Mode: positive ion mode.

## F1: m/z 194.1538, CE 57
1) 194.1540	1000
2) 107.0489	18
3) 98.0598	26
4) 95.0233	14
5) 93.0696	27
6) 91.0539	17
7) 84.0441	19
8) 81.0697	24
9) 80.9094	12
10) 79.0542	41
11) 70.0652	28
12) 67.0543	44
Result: The ion is C12H20NO+. tR 450 s.
Ranked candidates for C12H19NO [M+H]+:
  1-azatricyclo[7.3.1.05,13]tridecan-2-one, O=C1CCC2CCCC3CCCN1C32 (36%)
  1-azatricyclo[6.4.1.04,13]tridecan-12-one, O=C1CCCC2CCCC3CCN1C23 (4%)
  something else (60%)
Peak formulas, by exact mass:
  194.1540 = precursor
  107.0489 = C7H7O+ (C5H13N lost)
  98.0598 = C5H8NO+ (C7H12 lost)
  93.0696 = C7H9+
  91.0539 = C7H7+
  84.0441 = C4H6NO+
  81.0697 = C6H9+
  79.0542 = C6H7+
  70.0652 = C4H8N+
  67.0543 = C5H7+

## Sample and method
Source: Homo sapiens
Instrument: Thermo Q Exactive HF hybrid Orbitrap
Treatment: mock infection (DMEM only)
Time: 4 days
Strain: A549
Material: A549 cells
Sample metadata: genotype: Human
Study: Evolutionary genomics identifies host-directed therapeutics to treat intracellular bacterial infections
